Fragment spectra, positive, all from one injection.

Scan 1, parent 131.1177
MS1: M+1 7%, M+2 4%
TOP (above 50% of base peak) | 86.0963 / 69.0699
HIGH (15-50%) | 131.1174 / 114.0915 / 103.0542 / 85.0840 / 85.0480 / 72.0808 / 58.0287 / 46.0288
Ion C6H15N2O+, likely [M+H]+ of C6H14N2O; structure open. Likely class: Carboxylic acids and derivatives. Confidence 0.97. Elutes at 0.2 min. CE 50.
Candidates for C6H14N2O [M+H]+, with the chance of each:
  N-(5-aminopentyl)formamide, NCCCCCNC=O, p=45%
  something else, p=55%
Peak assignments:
  m/z 131.1174 C6H15N2O+ (precursor)
  m/z 114.0915 C6H12NO+ loss of NH3
  m/z 86.0963 C5H12N+ loss of CH3NO
  m/z 72.0808 C4H10N+ loss of C2H5NO
  m/z 69.0699 C5H9+ loss of CH6N2O
  m/z 58.0287 C2H4NO+ loss of C4H11N
  m/z 46.0288 CH4NO+ loss of C5H11N

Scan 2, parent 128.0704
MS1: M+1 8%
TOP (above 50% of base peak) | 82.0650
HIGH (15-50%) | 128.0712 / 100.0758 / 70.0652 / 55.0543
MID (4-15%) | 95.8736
Ion C6H10NO2+, likely [M+H]+ of C6H9NO2; structure open. Confidence 0.82. Elutes at 0.2 min. CE 50.
Peak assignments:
  m/z 128.0712 C6H10NO2+ (precursor)
  m/z 100.0758 C5H10NO+ loss of CO
  m/z 82.0650 C5H8N+ loss of CH2O2
  m/z 70.0652 C4H8N+ loss of C2H2O2
  m/z 55.0543 C4H7+ loss of C2H3NO2

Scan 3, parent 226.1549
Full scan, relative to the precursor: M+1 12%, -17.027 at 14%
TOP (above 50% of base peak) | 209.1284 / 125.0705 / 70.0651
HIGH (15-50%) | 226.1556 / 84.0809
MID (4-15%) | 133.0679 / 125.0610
Ion C11H20N3O2+, likely [M+H]+ of C11H19N3O2; structure open. Likely class: Carboxylic acids and derivatives. Confidence 0.81. Elutes at 0.2 min. CE 50.
Candidates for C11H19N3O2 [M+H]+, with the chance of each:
  NCCCCC1NC(=O)C2CCCN2C1=O, p=30%
  something else, p=70%
Peak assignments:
  m/z 226.1556 C11H20N3O2+ (precursor)
  m/z 209.1284 C11H17N2O2+ loss of NH3
  m/z 125.0705 C6H9N2O+ loss of C5H11NO
  m/z 84.0809 C5H10N+ loss of C6H10N2O2
  m/z 70.0651 C4H8N+ loss of C7H12N2O2

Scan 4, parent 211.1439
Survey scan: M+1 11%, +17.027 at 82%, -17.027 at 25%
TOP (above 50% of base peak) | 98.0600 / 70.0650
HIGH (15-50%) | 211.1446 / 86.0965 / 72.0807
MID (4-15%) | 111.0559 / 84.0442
Ion formula C11H19N2O2+; adduct and structure open. Likely class: Carboxylic acids and derivatives. Confidence 1.00. Elutes at 0.2 min. CE 50.
Peak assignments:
  m/z 211.1446 C11H19N2O2+ (precursor)
  m/z 111.0559 C5H7N2O+ loss of C6H12O
  m/z 98.0600 C5H8NO+ loss of C6H11NO
  m/z 86.0965 C5H12N+ loss of C6H7NO2
  m/z 84.0442 C4H6NO+ loss of C7H13NO
  m/z 72.0807 C4H10N+ loss of C7H9NO2
  m/z 70.0650 C4H8N+ loss of C7H11NO2

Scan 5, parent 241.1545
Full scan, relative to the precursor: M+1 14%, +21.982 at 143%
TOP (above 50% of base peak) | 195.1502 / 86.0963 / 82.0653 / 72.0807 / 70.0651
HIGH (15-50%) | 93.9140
Ion formula C12H21N2O3+; adduct and structure open. Likely class: Carboxylic acids and derivatives. Confidence 1.00. Elutes at 0.2 min. CE 50.
Peak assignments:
  m/z 86.0963 C5H12N+ loss of C7H9NO3
  m/z 82.0653 C5H8N+ loss of C7H13NO3
  m/z 72.0807 C4H10N+ loss of C8H11NO3
  m/z 70.0651 C4H8N+ loss of C8H13NO3

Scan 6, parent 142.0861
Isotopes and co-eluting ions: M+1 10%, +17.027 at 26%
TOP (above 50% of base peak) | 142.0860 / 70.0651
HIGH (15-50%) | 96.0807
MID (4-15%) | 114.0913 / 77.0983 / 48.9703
Ion formula C7H12NO2+; adduct and structure open. Confidence 1.00. Elutes at 0.2 min. CE 50.
Candidates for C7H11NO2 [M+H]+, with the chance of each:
  CC1OC(=O)C2CCCN12, p=14%
  something else, p=86%
Peak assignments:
  m/z 142.0860 C7H12NO2+ (precursor)
  m/z 114.0913 C6H12NO+ loss of CO
  m/z 96.0807 C6H10N+ loss of CH2O2
  m/z 70.0651 C4H8N+ loss of C3H4O2

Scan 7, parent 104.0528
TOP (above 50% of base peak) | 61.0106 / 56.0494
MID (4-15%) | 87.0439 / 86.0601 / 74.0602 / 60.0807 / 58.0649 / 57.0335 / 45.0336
Ion formula C4H10NS+; adduct and structure open. Possibly formed in the source. Confidence 1.00. Elutes at 0.3 min. CE 50.
Peak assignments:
  m/z 61.0106 C2H5S+ loss of C2H5N
  m/z 60.0807 C3H10N+ loss of CS
  m/z 58.0649 C3H8N+ loss of CH2S
  m/z 56.0494 C3H6N+ loss of CH4S

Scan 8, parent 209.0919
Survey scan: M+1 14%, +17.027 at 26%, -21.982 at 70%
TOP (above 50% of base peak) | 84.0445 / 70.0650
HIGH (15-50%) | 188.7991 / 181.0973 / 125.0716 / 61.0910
Ion formula C10H13N2O3+; adduct and structure open. Likely class: Carboxylic acids and derivatives. Confidence 1.00. Elutes at 0.3 min. CE 50.
Candidates, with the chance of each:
  1,7-diazatricyclo[7.3.0.03,7]dodecane-2,6,8-trione, O=C1C2CCC(=O)N2C(=O)C2CCCN12 as [M+H]+, p=21%
  Cyclo(Pro-Glu), O=C(O)CCC1NC(=O)C2CCCN2C1=O as [M+H-H2O]+, p=10%
  PyroGlu-Pro, O=C1CCC(C(=O)N2CCCC2C(=O)O)N1 as [M+H-H2O]+, p=6%
  something else, p=63%
Peak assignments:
  m/z 181.0973 C9H13N2O2+ loss of CO
  m/z 125.0716 C6H9N2O+ loss of C4H4O2
  m/z 84.0445 C4H6NO+ loss of C6H7NO2
  m/z 70.0650 C4H8N+ loss of C6H5NO3

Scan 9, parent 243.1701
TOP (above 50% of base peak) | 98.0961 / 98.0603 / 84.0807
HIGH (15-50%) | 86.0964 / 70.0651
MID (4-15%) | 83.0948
Ion formula C12H23N2O3+; adduct and structure open. Confidence 0.96. Elutes at 0.3 min. CE 50.
Peak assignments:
  m/z 98.0961 C6H12N+ loss of C6H11NO3
  m/z 98.0603 C5H8NO+ loss of C7H15NO2
  m/z 86.0964 C5H12N+ loss of C7H11NO3
  m/z 84.0807 C5H10N+ loss of C7H13NO3
  m/z 70.0651 C4H8N+ loss of C8H15NO3

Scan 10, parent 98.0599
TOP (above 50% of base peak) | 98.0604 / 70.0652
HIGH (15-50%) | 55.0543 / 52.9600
Ion formula C5H8NO+; adduct and structure open. Confidence 0.98. Elutes at 0.3 min. CE 50.
Candidates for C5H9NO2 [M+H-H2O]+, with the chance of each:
  Proline, O=C(O)C1CCCN1, p=16%
  something else, p=84%
Peak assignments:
  m/z 98.0604 C5H8NO+ (precursor)
  m/z 70.0652 C4H8N+ loss of CO
  m/z 55.0543 C4H7+ loss of HNCO

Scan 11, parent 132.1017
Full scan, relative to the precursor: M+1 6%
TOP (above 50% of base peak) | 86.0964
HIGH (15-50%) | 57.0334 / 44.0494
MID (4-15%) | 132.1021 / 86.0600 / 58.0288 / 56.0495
Level 3: C6H13NO2 | [M+H]+ | Leucine or isomer | CC(C)CC(N)C(=O)O Could also be Norleucine (CCCCC(N)C(=O)O). Class: Organic acids and derivatives / Carboxylic acids and derivatives. Elutes at 0.3 min. CE 50.
Peak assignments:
  m/z 132.1021 C6H14NO2+ (precursor)
  m/z 86.0964 C5H12N+ loss of CH2O2
  m/z 44.0494 C2H6N+ loss of C4H8O2

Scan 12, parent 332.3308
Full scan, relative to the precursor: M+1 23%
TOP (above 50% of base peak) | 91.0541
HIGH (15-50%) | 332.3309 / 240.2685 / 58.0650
Benzyl-dimethyl-tetradecylammonium, CCCCCCCCCCCCCC[N+](C)(C)Cc1ccccc1 or a close isomer (C23H42N, [M]+). Confidence 0.97. Elutes at 0.3 min. CE 50.
Candidates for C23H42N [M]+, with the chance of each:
  Benzyl-dimethyl-tetradecylammonium, CCCCCCCCCCCCCC[N+](C)(C)Cc1ccccc1, p=97%
  something else, p=3%
Peak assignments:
  m/z 332.3309 C23H42N+ (precursor)
  m/z 240.2685 C16H34N+ loss of C7H8
  m/z 91.0541 C7H7+
  m/z 58.0650 C3H8N+

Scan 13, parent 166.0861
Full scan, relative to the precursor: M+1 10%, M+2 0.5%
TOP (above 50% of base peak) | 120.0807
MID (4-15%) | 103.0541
Phenylalanine, C9H11NO2, [M+H]+, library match (level 2). SMILES NC(Cc1ccccc1)C(=O)O. Compound class: Organic acids and derivatives > Carboxylic acids and derivatives. Elutes at 0.3 min. CE 50.
Peak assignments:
  m/z 120.0807 C8H10N+ loss of CH2O2
  m/z 103.0541 C8H7+ loss of CH5NO2

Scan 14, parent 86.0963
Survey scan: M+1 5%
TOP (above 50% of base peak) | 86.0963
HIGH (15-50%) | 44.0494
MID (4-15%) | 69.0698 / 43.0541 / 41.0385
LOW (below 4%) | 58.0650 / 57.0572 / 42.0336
Ion formula C5H12N+; adduct and structure open. Possibly formed in the source. Confidence 1.00. Elutes at 0.3 min. CE 50.
Peak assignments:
  m/z 86.0963 C5H12N+ (precursor)
  m/z 69.0698 C5H9+ loss of NH3
  m/z 58.0650 C3H8N+ loss of C2H4
  m/z 44.0494 C2H6N+ loss of C3H6
  m/z 43.0541 C3H7+ loss of C2H5N
  m/z 42.0336 C2H4N+ loss of C3H8
  m/z 41.0385 C3H5+ loss of C2H7N

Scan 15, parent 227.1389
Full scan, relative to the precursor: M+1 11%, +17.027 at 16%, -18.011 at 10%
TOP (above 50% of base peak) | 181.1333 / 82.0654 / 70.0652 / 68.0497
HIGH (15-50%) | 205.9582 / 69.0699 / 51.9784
Ion C11H19N2O3+, likely [M+H]+ of C11H18N2O3; structure open. Likely class: Carboxylic acids and derivatives. Confidence 0.86. Elutes at 0.3 min. CE 50.
Candidates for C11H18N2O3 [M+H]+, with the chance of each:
  CC(C)C(NC(=O)C1=NCCCC1)C(=O)O (in silico), p=10%
  something else, p=90%
Peak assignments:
  m/z 181.1333 C10H17N2O+ loss of CH2O2
  m/z 82.0654 C5H8N+ loss of C6H11NO3
  m/z 70.0652 C4H8N+ loss of C7H11NO3
  m/z 69.0699 C5H9+ loss of C6H10N2O3
  m/z 68.0497 C4H6N+ loss of C7H13NO3

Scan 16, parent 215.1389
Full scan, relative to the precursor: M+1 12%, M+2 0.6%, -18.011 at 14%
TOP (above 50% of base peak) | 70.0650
Ion C10H19N2O3+, likely [M+H]+ of C10H18N2O3; structure open. Likely class: Carboxylic acids and derivatives. Confidence 1.00. Elutes at 0.3 min. CE 50.
Candidates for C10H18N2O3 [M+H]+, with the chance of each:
  H-Pro-Val-OH, CC(C)C(NC(=O)C1CCCN1)C(=O)O, p=27%
  something else, p=73%
Peak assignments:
  m/z 70.0650 C4H8N+ loss of C6H11NO3

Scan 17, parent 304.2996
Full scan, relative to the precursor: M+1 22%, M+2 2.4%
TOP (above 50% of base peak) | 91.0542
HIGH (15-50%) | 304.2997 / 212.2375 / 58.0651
Ion formula C21H38N+; adduct and structure open. Likely class: Benzene and substituted derivatives. Confidence 1.00. Elutes at 0.3 min. CE 50.
Peak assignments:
  m/z 304.2997 C21H38N+ (precursor)
  m/z 212.2375 C14H30N+ loss of C7H8
  m/z 91.0542 C7H7+
  m/z 58.0651 C3H8N+

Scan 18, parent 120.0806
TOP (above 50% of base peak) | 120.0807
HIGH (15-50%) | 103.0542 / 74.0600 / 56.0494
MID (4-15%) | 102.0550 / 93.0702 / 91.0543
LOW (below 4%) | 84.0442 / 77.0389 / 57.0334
Ion formula C8H10N+; adduct and structure open. Possibly formed in the source. Confidence 1.00. Elutes at 0.3 min. CE 50.
Peak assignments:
  m/z 120.0807 C8H10N+ (precursor)
  m/z 103.0542 C8H7+ loss of NH3
  m/z 93.0702 C7H9+ loss of HCN
  m/z 91.0543 C7H7+ loss of CH3N
  m/z 77.0389 C6H5+ loss of C2H5N
  m/z 56.0494 C3H6N+ loss of C5H4

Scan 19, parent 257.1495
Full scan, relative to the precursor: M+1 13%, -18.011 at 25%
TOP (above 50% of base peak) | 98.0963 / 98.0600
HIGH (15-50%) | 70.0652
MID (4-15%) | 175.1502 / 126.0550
Ion C12H21N2O4+, likely [M+H]+ of C12H20N2O4; structure open. Likely class: Carboxylic acids and derivatives. Confidence 0.75. Elutes at 0.3 min. CE 50.
Candidates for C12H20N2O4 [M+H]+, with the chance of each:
  CCC(C)C(NC(=O)CN1CCCC1=O)C(=O)O, p=10%
  CC(C)CC(NC(=O)C1CCCN1C=O)C(=O)O (in silico), p=6%
  CCC(C)C(NC(=O)C1CCCN1C=O)C(=O)O (in silico), p=5%
  CC(C)CC(NC(=O)CN1CCCC1=O)C(=O)O, p=3%
  something else, p=76%
Peak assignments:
  m/z 126.0550 C6H8NO2+ loss of C6H13NO2
  m/z 98.0963 C6H12N+ loss of C6H9NO4
  m/z 98.0600 C5H8NO+ loss of C7H13NO3
  m/z 70.0652 C4H8N+ loss of C8H13NO4

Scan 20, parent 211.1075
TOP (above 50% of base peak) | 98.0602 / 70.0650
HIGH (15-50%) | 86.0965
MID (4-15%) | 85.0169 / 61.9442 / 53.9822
Ion formula C10H15N2O3+; adduct and structure open. Confidence 0.99. Elutes at 0.3 min. CE 50.
Candidates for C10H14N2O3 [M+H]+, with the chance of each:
  Cyclic-Pro-hyp, O=C1C2CC(O)CN2C(=O)C2CCCN12, p=11%
  something else, p=89%
Peak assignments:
  m/z 98.0602 C5H8NO+ loss of C5H7NO2
  m/z 86.0965 C5H12N+ loss of C5H3NO3
  m/z 70.0650 C4H8N+ loss of C6H7NO3

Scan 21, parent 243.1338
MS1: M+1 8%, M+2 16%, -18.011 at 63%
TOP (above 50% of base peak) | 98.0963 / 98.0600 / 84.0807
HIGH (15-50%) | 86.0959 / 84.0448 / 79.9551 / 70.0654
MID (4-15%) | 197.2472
Ion formula C11H19N2O4+; adduct and structure open. Confidence 0.99. Elutes at 0.3 min. CE 50.
Peak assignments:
  m/z 98.0963 C6H12N+ loss of C5H7NO4
  m/z 98.0600 C5H8NO+ loss of C6H11NO3
  m/z 86.0959 C5H12N+ loss of C6H7NO4
  m/z 84.0807 C5H10N+ loss of C6H9NO4
  m/z 84.0448 C4H6NO+ loss of C7H13NO3
  m/z 70.0654 C4H8N+ loss of C7H11NO4

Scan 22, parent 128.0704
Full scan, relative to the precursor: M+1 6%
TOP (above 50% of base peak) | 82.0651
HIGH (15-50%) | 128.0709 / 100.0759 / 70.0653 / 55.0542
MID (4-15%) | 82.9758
Ion C6H10NO2+, likely [M+H]+ of C6H9NO2; structure open. Likely class: Carboxylic acids and derivatives. Confidence 0.79. Elutes at 0.3 min. CE 50.
Peak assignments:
  m/z 128.0709 C6H10NO2+ (precursor)
  m/z 100.0759 C5H10NO+ loss of CO
  m/z 82.0651 C5H8N+ loss of CH2O2
  m/z 70.0653 C4H8N+ loss of C2H2O2
  m/z 55.0542 C4H7+ loss of C2H3NO2

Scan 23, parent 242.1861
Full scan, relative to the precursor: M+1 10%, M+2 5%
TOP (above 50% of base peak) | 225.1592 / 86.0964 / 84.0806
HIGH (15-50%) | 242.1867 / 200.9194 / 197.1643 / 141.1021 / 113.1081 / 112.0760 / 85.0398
Ion C12H24N3O2+, likely [M+H]+ of C12H23N3O2; structure open. Confidence 0.74. Elutes at 0.3 min. CE 50.
Candidates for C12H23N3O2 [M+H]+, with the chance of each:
  3-(4-aminobutyl)-6-(2-methylpropyl)piperazine-2,5-dione, CC(C)CC1NC(=O)C(CCCCN)NC1=O, p=34%
  3-(4-aminobutyl)-6-[(2S)-butan-2-yl]piperazine-2,5-dione, CCC(C)C1NC(=O)C(CCCCN)NC1=O (in silico), p=12%
  something else, p=54%
Peak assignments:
  m/z 242.1867 C12H24N3O2+ (precursor)
  m/z 225.1592 C12H21N2O2+ loss of NH3
  m/z 197.1643 C11H21N2O+ loss of CH3NO
  m/z 141.1021 C7H13N2O+ loss of C5H11NO
  m/z 113.1081 C6H13N2+ loss of C6H11NO2
  m/z 112.0760 C6H10NO+ loss of C6H14N2O
  m/z 86.0964 C5H12N+ loss of C7H12N2O2
  m/z 85.0398 C3H5N2O+ loss of C9H19NO
  m/z 84.0806 C5H10N+ loss of C7H14N2O2

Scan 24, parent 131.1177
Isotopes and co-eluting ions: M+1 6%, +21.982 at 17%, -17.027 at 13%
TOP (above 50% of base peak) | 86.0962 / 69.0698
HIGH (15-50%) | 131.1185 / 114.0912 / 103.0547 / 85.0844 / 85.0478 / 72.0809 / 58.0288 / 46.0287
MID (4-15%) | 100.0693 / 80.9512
Ion C6H15N2O+, likely [M+H]+ of C6H14N2O; structure open. Likely class: Carboxylic acids and derivatives. Confidence 0.97. Elutes at 0.3 min. CE 50.
Candidates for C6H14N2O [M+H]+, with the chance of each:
  N-(5-aminopentyl)formamide, NCCCCCNC=O, p=45%
  something else, p=55%
Peak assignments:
  m/z 131.1185 C6H15N2O+ (precursor)
  m/z 114.0912 C6H12NO+ loss of NH3
  m/z 86.0962 C5H12N+ loss of CH3NO
  m/z 72.0809 C4H10N+ loss of C2H5NO
  m/z 69.0698 C5H9+ loss of CH6N2O
  m/z 58.0288 C2H4NO+ loss of C4H11N
  m/z 46.0287 CH4NO+ loss of C5H11N

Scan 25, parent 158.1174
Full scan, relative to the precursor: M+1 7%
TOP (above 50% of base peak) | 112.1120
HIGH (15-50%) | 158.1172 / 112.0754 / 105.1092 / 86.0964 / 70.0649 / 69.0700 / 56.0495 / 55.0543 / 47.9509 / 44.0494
Ion C8H16NO2+, likely [M+H]+ of C8H15NO2; structure open. Likely class: Carboxylic acids and derivatives. Confidence 0.84. Elutes at 0.3 min. CE 50.
Candidates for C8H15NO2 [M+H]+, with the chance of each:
  2-(ethenylamino)-4-methylpentanoic acid, C=CNC(CC(C)C)C(=O)O, p=15%
  2-methyl-4-(2-methylpropyl)-1,3-oxazolidin-5-one, CC(C)CC1NC(C)OC1=O, p=9%
  2-(pentylideneamino)propanoic acid, CCCCC=NC(C)C(=O)O, p=6%
  C=CNC(C(=O)O)C(C)CC (in silico), p=5%
  something else, p=65%
Peak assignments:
  m/z 158.1172 C8H16NO2+ (precursor)
  m/z 112.1120 C7H14N+ loss of CH2O2
  m/z 112.0754 C6H10NO+ loss of C2H6O
  m/z 86.0964 C5H12N+ loss of C3H4O2
  m/z 70.0649 C4H8N+ loss of C4H8O2
  m/z 69.0700 C5H9+ loss of C3H7NO2
  m/z 56.0495 C3H6N+ loss of C5H10O2
  m/z 55.0543 C4H7+ loss of C4H9NO2
  m/z 44.0494 C2H6N+ loss of C6H10O2

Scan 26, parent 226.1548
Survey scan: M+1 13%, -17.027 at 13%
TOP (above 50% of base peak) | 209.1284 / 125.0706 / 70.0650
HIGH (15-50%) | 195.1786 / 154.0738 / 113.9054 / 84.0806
Ion C11H20N3O2+, likely [M+H]+ of C11H19N3O2; structure open. Confidence 0.81. Elutes at 0.3 min. CE 50.
Candidates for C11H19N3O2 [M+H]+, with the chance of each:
  NCCCCC1NC(=O)C2CCCN2C1=O, p=30%
  something else, p=70%
Peak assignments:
  m/z 209.1284 C11H17N2O2+ loss of NH3
  m/z 154.0738 C7H10N2O2+•
  m/z 125.0706 C6H9N2O+ loss of C5H11NO
  m/z 84.0806 C5H10N+ loss of C6H10N2O2
  m/z 70.0650 C4H8N+ loss of C7H12N2O2

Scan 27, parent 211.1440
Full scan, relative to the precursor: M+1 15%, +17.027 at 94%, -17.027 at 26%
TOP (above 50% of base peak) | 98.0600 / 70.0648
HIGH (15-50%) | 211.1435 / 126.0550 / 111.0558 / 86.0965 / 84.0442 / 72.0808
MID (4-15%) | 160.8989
Ion formula C11H19N2O2+; adduct and structure open. Likely class: Carboxylic acids and derivatives. Confidence 1.00. Elutes at 0.3 min. CE 50.
Peak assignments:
  m/z 211.1435 C11H19N2O2+ (precursor)
  m/z 126.0550 C6H8NO2+ loss of C5H11N
  m/z 111.0558 C5H7N2O+ loss of C6H12O
  m/z 98.0600 C5H8NO+ loss of C6H11NO
  m/z 86.0965 C5H12N+ loss of C6H7NO2
  m/z 84.0442 C4H6NO+ loss of C7H13NO
  m/z 72.0808 C4H10N+ loss of C7H9NO2
  m/z 70.0648 C4H8N+ loss of C7H11NO2

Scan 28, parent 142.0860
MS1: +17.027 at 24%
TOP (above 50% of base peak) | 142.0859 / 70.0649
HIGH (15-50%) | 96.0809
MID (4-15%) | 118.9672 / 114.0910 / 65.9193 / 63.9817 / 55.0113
Ion formula C7H12NO2+; adduct and structure open. Confidence 1.00. Elutes at 0.3 min. CE 50.
Candidates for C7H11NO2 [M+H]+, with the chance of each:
  CC1OC(=O)C2CCCN12, p=14%
  something else, p=86%
Peak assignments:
  m/z 142.0859 C7H12NO2+ (precursor)
  m/z 114.0910 C6H12NO+ loss of CO
  m/z 96.0809 C6H10N+ loss of CH2O2
  m/z 70.0649 C4H8N+ loss of C3H4O2

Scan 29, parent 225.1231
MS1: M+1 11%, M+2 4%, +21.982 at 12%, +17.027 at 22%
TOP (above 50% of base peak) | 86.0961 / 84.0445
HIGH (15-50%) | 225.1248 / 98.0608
Ion formula C11H17N2O3+; adduct and structure open. Confidence 0.99. Elutes at 0.3 min. CE 50.
Peak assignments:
  m/z 225.1248 C11H17N2O3+ (precursor)
  m/z 98.0608 C5H8NO+ loss of C6H9NO2
  m/z 86.0961 C5H12N+ loss of C6H5NO3
  m/z 84.0445 C4H6NO+ loss of C7H11NO2

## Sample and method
Sample origin: Escherichia coli
MS platform: Thermo Orbitrap Exploris 240
Material: culture supernatant
Strain: clinical isolate
Dose: 4x MIC
Time: 0 h
Title: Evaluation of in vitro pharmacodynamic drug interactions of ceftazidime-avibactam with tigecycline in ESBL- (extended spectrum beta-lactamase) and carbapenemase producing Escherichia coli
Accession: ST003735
